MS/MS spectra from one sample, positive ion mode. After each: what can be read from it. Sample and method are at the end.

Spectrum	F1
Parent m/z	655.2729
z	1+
655.273  100 C33H44NaO12+ (precursor)
595.252  55 C31H40NaO10+ loss of C2H4O2
495.200  11 C26H32NaO8+ loss of C7H12O4
525.249  8
107.086  7 C8H11+
83.050  7 C5H7O+
425.195  6 C23H30NaO6+
119.086  6 C9H11+
157.102  6 C12H13+
105.070  6 C8H9+
133.101  5 C10H13+
125.097  3 C8H13O+
567.258  3
93.071  3 C7H9+
143.086  3 C11H11+
285.110  3 C15H18NaO4+
145.102  2 C11H13+
109.102  2 C8H13+
95.050  2
109.065  2
95.086  2
81.071  2
$$$$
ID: C33H44NaO12+; most likely C33H44O12 as [M+Na]+. No structure assigned. (p = 0.97). Elutes at 250 s.

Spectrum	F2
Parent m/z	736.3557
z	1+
83.050  100 C5H7O+
543.261  42 C30H39O9+ loss of C7H15NO5
736.357  31 C37H54NO14+ (precursor)
55.055  31 C4H7+
107.086  18 C8H11+
105.071  16 C8H9+
81.071  15 C6H9+
461.221  14
125.097  14 C8H13O+
93.071  13 C7H9+
155.070  12 C8H11O3+
119.086  11 C9H11+
95.086  10 C7H11+
109.065  10 C7H9O+
133.102  7 C10H13+
131.086  6 C10H11+
173.096  6 C12H13O+
95.050  6 C6H7O+
351.160  5 C22H23O4+
91.055  5 C7H7+
109.102  5 C8H13+
145.102  5 C11H13+
$$$$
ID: C37H54NO14+; most likely C37H50O14 as [M+NH4]+. No structure assigned. (p = 0.93). Elutes at 250 s.

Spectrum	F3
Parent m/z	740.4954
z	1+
81.071  100 C6H9+
107.086  99 C8H11+
105.070  86 C8H9+
93.071  82 C7H9+
119.086  68 C9H11+
125.096  63 C8H13O+
95.050  56
133.101  54 C10H13+
145.101  54 C11H13+
91.055  53 C7H7+
79.055  51 C6H7+
131.086  47 C10H11+
109.102  44 C8H13+
95.086  42 C7H11+
109.065  41
83.050  39
67.055  38 C5H7+
147.117  35 C11H15+
159.117  34 C12H15+
157.101  34 C12H13+
121.102  31 C9H13+
143.086  30 C11H11+
$$$$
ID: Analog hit: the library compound | CC1(C)CCC2(C(=O)OC3OC(CO)C(O)C(O)C3O)CCC3(C)C(=CCC4C5(C)CC(O)C(O)C(C)(C)C5C(O)CC43C)C2C1O | [M+NH4]+ | delta +56.0626 | +C4H8. Likely C40H66O11, observed as [M+NH4]+. The scaffold is a hypothesis. Elutes at 251 s.

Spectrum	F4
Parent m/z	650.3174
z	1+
83.050  100 C5H7O+
485.255  47 C28H37O7+ loss of C5H11NO5
55.055  34 C4H7+
457.259  15 C27H37O6+ loss of C6H11NO6
403.212  11 C23H31O6+
201.092  6 C13H13O2+
385.202  5 C23H29O5+
215.108  5 C14H15O2+
311.164  5 C20H23O3+
173.096  5 C12H13O+
357.207  4 C22H29O4+
325.182  4
279.138  4
275.127  3
293.154  3
$$$$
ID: C33H48NO12+; most likely C33H44O12 as [M+NH4]+. No structure assigned. (p = 0.98). Elutes at 252 s.

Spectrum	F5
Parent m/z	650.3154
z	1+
83.050  100 C5H7O+
485.253  57 C28H37O7+ loss of C5H11NO5
55.055  31 C4H7+
457.258  17
403.211  10
201.091  6
385.201  6 C23H29O5+
173.096  5 C12H13O+
357.206  5 C22H29O4+
215.107  5 C14H15O2+
311.163  4
325.178  3
$$$$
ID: C33H48NO12+; most likely C33H44O12 as [M+NH4]+. No structure assigned. (p = 0.98). Elutes at 257 s.

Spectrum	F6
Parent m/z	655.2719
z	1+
655.273  100 C33H44NaO12+ (precursor)
595.252  61 C31H40NaO10+ loss of C2H4O2
495.199  11 C26H32NaO8+ loss of C7H12O4
525.248  9
425.195  5 C23H30NaO6+
285.111  4 C15H18NaO4+
83.050  4 C5H7O+
107.086  3 C8H11+
105.071  3 C8H9+
$$$$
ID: C33H44NaO12+; most likely C33H44O12 as [M+Na]+. No structure assigned. (p = 0.98). Elutes at 258 s.

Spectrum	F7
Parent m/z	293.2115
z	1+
293.212  100 C18H29O3+ (precursor)
127.112  30 C8H15O+ loss of C10H14O2
71.050  21 C4H7O+
155.107  16 C9H15O2+ loss of C9H14O
275.201  13 C18H27O2+ loss of H2O
107.086  12 C8H11+ loss of C10H18O3
147.117  10 C11H15+ loss of C7H14O3
125.096  10 C8H13O+ loss of C10H16O2
119.086  10 C9H11+ loss of C9H18O3
95.086  9 C7H11+ loss of C11H18O3
165.128  9 C11H17O+ loss of C7H12O2
99.045  9 C5H7O2+ loss of C13H22O
95.050  8 C6H7O+ loss of C12H22O2
105.071  8 C8H9+ loss of C10H20O3
93.071  8 C7H9+
109.102  8 C8H13+ loss of C10H16O3
123.081  7 C8H11O+ loss of C10H18O2
81.071  7 C6H9+
189.127  5 C13H17O+ loss of C5H12O2
131.086  4 C10H11+ loss of C8H18O3
143.086  4 C11H11+ loss of C7H18O3
149.096  4 C10H13O+ loss of C8H16O2
$$$$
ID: Ion formula C18H29O3+; adduct and structure open. (p = 1.00). Elutes at 258 s.

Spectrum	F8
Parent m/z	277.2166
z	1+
93.071  100 C7H9+ loss of C11H20O2
277.217  85 C18H29O2+ (precursor)
135.117  74 C10H15+ loss of C8H14O2
79.055  66 C6H7+ loss of C12H22O2
107.086  65 C8H11+ loss of C10H18O2
121.102  63 C9H13+ loss of C9H16O2
81.071  36 C6H9+ loss of C12H20O2
95.086  33 C7H11+ loss of C11H18O2
67.055  25 C5H7+
149.133  19 C11H17+ loss of C7H12O2
133.101  16 C10H13+ loss of C8H16O2
69.071  15 C5H9+
109.102  14 C8H13+ loss of C10H16O2
91.055  13 C7H7+ loss of C11H22O2
119.086  13 C9H11+ loss of C9H18O2
55.055  11 C4H7+
83.086  10 C6H11+ loss of C12H18O2
147.117  9 C11H15+ loss of C7H14O2
105.071  9 C8H9+ loss of C10H20O2
163.149  7 C12H19+ loss of C6H10O2
161.132  6 C12H17+ loss of C6H12O2
145.102  4
$$$$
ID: Ion formula C18H29O2+; adduct and structure open. (p = 1.00). Elutes at 258 s.

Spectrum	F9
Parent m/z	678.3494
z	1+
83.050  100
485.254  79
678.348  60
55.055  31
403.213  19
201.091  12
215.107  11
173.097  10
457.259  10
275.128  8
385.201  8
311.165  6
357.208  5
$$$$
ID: No confident match or formula. Elutes at 259 s.

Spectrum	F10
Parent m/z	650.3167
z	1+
83.050  100 C5H7O+
485.253  42 C28H37O7+ loss of C5H11NO5
55.055  29 C4H7+
457.259  13 C27H37O6+ loss of C6H11NO6
403.212  9 C23H31O6+
173.096  7 C12H13O+
201.091  6 C13H13O2+
215.106  5
385.200  5
311.163  4
251.142  3
$$$$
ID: C33H48NO12+; most likely C33H44O12 as [M+NH4]+. No structure assigned. (p = 0.98). Elutes at 259 s.

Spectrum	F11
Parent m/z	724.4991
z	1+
107.086  100 C8H11+
105.071  85 C8H9+
93.071  82 C7H9+
81.071  72 C6H9+
133.102  68 C10H13+
119.086  68 C9H11+
125.097  67 C8H13O+
145.102  54 C11H13+
109.102  52 C8H13+
95.086  51 C7H11+
95.050  50 C6H7O+
131.086  47 C10H11+
147.117  47 C11H15+
91.055  41 C7H7+
79.055  40 C6H7+
159.117  40 C12H15+
109.065  38 C7H9O+
157.101  33 C12H13+
83.050  33 C5H7O+
121.102  31 C9H13+
67.055  31 C5H7+
173.133  31 C13H17+
$$$$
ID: C40H70NO10+; most likely C40H66O10 as [M+NH4]+. No structure assigned. (p = 0.81). Elutes at 260 s.

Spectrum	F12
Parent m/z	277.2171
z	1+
93.070  100 C7H9+ loss of C11H20O2
277.216  84 C18H29O2+ (precursor)
79.055  67 C6H7+ loss of C12H22O2
135.117  63 C10H15+ loss of C8H14O2
121.101  57 C9H13+ loss of C9H16O2
107.086  54 C8H11+ loss of C10H18O2
81.071  34 C6H9+ loss of C12H20O2
67.055  30 C5H7+
95.086  28 C7H11+ loss of C11H18O2
149.133  23 C11H17+ loss of C7H12O2
109.101  16 C8H13+ loss of C10H16O2
105.070  15 C8H9+ loss of C10H20O2
69.071  15 C5H9+
91.055  15 C7H7+ loss of C11H22O2
133.101  14 C10H13+ loss of C8H16O2
119.086  12 C9H11+ loss of C9H18O2
147.117  11 C11H15+ loss of C7H14O2
83.086  10 C6H11+ loss of C12H18O2
55.055  9 C4H7+
163.148  8 C12H19+ loss of C6H10O2
131.085  6 C10H11+ loss of C8H18O2
123.117  6 C9H15+ loss of C9H14O2
$$$$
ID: Ion formula C18H29O2+; adduct and structure open. (p = 1.00). Elutes at 261 s.

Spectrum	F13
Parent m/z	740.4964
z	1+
105.070  100 C8H9+
81.071  97 C6H9+
107.086  94 C8H11+
93.071  78 C7H9+
119.086  67 C9H11+
95.086  62 C7H11+
133.101  59 C10H13+
125.096  58 C8H13O+
95.050  54
145.101  49 C11H13+
91.055  48 C7H7+
79.055  48 C6H7+
109.065  46
131.086  45 C10H11+
83.050  44
67.055  43 C5H7+
109.102  41 C8H13+
147.117  41 C11H15+
135.081  32 C9H11O+
121.101  30 C9H13+
159.117  29 C12H15+
143.086  29 C11H11+
$$$$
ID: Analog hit: a known compound | CC1(C)CCC2(C(=O)OC3OC(CO)C(O)C(O)C3O)CCC3(C)C(=CCC4C5(C)CC(O)C(O)C(C)(C)C5C(O)CC43C)C2C1O | [M+NH4]+ | delta +56.0626 | +C4H8. Formula C40H66O11, [M+NH4]+. The link is tentative. Elutes at 261 s.

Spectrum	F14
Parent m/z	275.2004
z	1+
275.200  100 C18H27O2+ (precursor)
105.070  64 C8H9+ loss of C10H18O2
119.085  48 C9H11+ loss of C9H16O2
133.101  43 C10H13+ loss of C8H14O2
257.189  42
107.086  41 C8H11+ loss of C10H16O2
157.101  39 C12H13+ loss of C6H14O2
199.148  38 C15H19+ loss of C3H8O2
147.117  36 C11H15+ loss of C7H12O2
159.117  36 C12H15+ loss of C6H12O2
81.071  35 C6H9+ loss of C12H18O2
95.086  33 C7H11+ loss of C11H16O2
131.085  32 C10H11+ loss of C8H16O2
79.055  29 C6H7+ loss of C12H20O2
93.070  28 C7H9+ loss of C11H18O2
145.101  27 C11H13+ loss of C7H14O2
69.071  25 C5H9+
67.055  24 C5H7+
91.055  22 C7H7+ loss of C11H20O2
217.160  19 C15H21O+ loss of C3H6O
109.065  15 C7H9O+ loss of C11H18O
149.096  15 C10H13O+ loss of C8H14O
$$$$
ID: Ion formula C18H27O2+; adduct and structure open. (p = 1.00). Elutes at 262 s.

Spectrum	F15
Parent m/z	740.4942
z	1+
107.086  100 C8H11+
81.071  96 C6H9+
93.071  85 C7H9+
105.071  82 C8H9+
133.102  64 C10H13+
119.086  62 C9H11+
125.097  61 C8H13O+
95.050  59 C6H7O+
95.086  53 C7H11+
91.055  49 C7H7+
131.086  48 C10H11+
145.102  47 C11H13+
79.055  47 C6H7+
109.102  43 C8H13+
147.117  38 C11H15+
109.066  37 C7H9O+
67.055  37 C5H7+
121.102  37 C9H13+
83.050  36 C5H7O+
157.102  31 C12H13+
159.117  28 C12H15+
143.086  27 C11H11+
$$$$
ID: C40H70NO11+; most likely C40H66O11 as [M+NH4]+. No structure assigned. (p = 0.87). Elutes at 263 s.

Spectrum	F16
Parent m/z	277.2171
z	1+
93.071  100 C7H9+ loss of C11H20O2
277.217  65 C18H29O2+ (precursor)
79.055  57 C6H7+ loss of C12H22O2
135.117  51 C10H15+ loss of C8H14O2
107.086  51 C8H11+ loss of C10H18O2
121.102  42 C9H13+ loss of C9H16O2
81.071  32 C6H9+ loss of C12H20O2
95.086  29 C7H11+ loss of C11H18O2
67.055  23 C5H7+
91.055  23 C7H7+ loss of C11H22O2
149.133  21 C11H17+ loss of C7H12O2
109.102  17 C8H13+ loss of C10H16O2
133.102  17 C10H13+ loss of C8H16O2
69.071  16 C5H9+
119.086  14 C9H11+ loss of C9H18O2
55.055  14 C4H7+
105.071  13 C8H9+ loss of C10H20O2
147.117  10 C11H15+ loss of C7H14O2
159.117  8 C12H15+ loss of C6H14O2
145.101  7 C11H13+ loss of C7H16O2
83.086  4 C6H11+ loss of C12H18O2
131.086  4 C10H11+ loss of C8H18O2
$$$$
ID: Ion formula C18H29O2+; adduct and structure open. (p = 1.00). Elutes at 264 s.

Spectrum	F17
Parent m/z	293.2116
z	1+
275.201  100 C18H27O2+ loss of H2O
81.071  70 C6H9+
93.071  57 C7H9+
107.086  54 C8H11+ loss of C10H18O3
119.086  52 C9H11+ loss of C9H18O3
105.070  50 C8H9+ loss of C10H20O3
67.055  47 C5H7+
95.086  44 C7H11+ loss of C11H18O3
133.102  43 C10H13+ loss of C8H16O3
219.175  41 C15H23O+ loss of C3H6O2
293.212  40 C18H29O3+ (precursor)
79.055  37 C6H7+
147.117  37 C11H15+ loss of C7H14O3
91.055  36 C7H7+
121.102  34 C9H13+ loss of C9H16O3
127.112  28 C8H15O+ loss of C10H14O2
131.086  27 C10H11+ loss of C8H18O3
69.071  26 C5H9+
109.102  26 C8H13+ loss of C10H16O3
71.050  25 C4H7O+
109.065  22 C7H9O+ loss of C11H20O2
145.102  20 C11H13+ loss of C7H16O3
$$$$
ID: Ion formula C18H29O3+; adduct and structure open. (p = 1.00). Elutes at 264 s.

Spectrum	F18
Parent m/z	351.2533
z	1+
351.254  100 C21H35O4+ (precursor)
179.143  53 C12H19O+ loss of C9H16O3
81.071  52 C6H9+
93.070  49 C7H9+
71.086  48 C5H11+
67.055  46 C5H7+
277.216  38 C18H29O2+ loss of C3H6O2
95.086  35 C7H11+
119.086  30 C9H11+
99.081  28 C6H11O+
107.086  28 C8H11+
79.055  25 C6H7+
135.117  23 C10H15+
133.101  22 C10H13+
105.071  22 C8H9+
121.102  21 C9H13+
69.071  20 C5H9+
91.055  17 C7H7+
161.133  17 C12H17+ loss of C9H18O4
147.117  15 C11H15+
109.102  15 C8H13+
259.206  15 C18H27O+ loss of C3H8O3
$$$$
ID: Ion formula C21H35O4+; adduct and structure open. (p = 1.00). Elutes at 264 s.

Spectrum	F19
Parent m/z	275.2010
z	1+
275.201  100 C18H27O2+ (precursor)
105.071  40 C8H9+ loss of C10H18O2
119.086  34 C9H11+ loss of C9H16O2
133.102  32 C10H13+ loss of C8H14O2
147.117  27 C11H15+ loss of C7H12O2
91.055  26 C7H7+ loss of C11H20O2
81.071  20 C6H9+ loss of C12H18O2
145.101  18 C11H13+ loss of C7H14O2
107.086  15 C8H11+ loss of C10H16O2
159.117  15 C12H15+ loss of C6H12O2
95.086  15 C7H11+ loss of C11H16O2
93.071  15 C7H9+ loss of C11H18O2
257.190  15 C18H25O+ loss of H2O
131.086  14 C10H11+ loss of C8H16O2
67.055  12 C5H7+
109.102  12 C8H13+ loss of C10H14O2
219.175  11 C15H23O+ loss of C3H4O
121.102  10 C9H13+ loss of C9H14O2
161.133  10 C12H17+ loss of C6H10O2
79.055  9 C6H7+ loss of C12H20O2
69.071  8 C5H9+
117.070  7 C9H9+ loss of C9H18O2
$$$$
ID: Ion formula C18H27O2+; adduct and structure open. (p = 1.00). Elutes at 265 s.

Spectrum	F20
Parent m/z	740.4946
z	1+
107.086  100 C8H11+
93.070  85 C7H9+
81.071  85 C6H9+
105.070  69 C8H9+
91.055  53 C7H7+
133.101  52 C10H13+
119.086  50 C9H11+
95.086  48 C7H11+
125.096  46 C8H13O+
95.050  45 C6H7O+
131.086  44 C10H11+
67.055  44 C5H7+
79.055  43 C6H7+
109.101  42 C8H13+
145.101  42 C11H13+
83.050  40 C5H7O+
109.065  40 C7H9O+
147.117  35 C11H15+
121.101  33 C9H13+
143.086  30 C11H11+
135.081  27 C9H11O+
157.101  27 C12H13+
$$$$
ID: C40H70NO11+; most likely C40H66O11 as [M+NH4]+. No structure assigned. (p = 0.87). Elutes at 266 s.

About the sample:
Organism or sample type: Astrotrichilia valiandra
Acquired on: Q Exactive
Study design: A toy ecometabolomics dataset of leaf extracts from many tropical plant species, each species sampled once or twice. It was built for a workshop on synthesising plant metabolomics with biodiversity and ecology. There is no treatment contrast.
Extract: ethyl acetate (100%)
Method: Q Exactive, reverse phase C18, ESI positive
Material: leaves
Dataset: sdiv ecometabolomics toydataset
Tags: ecometabolomics
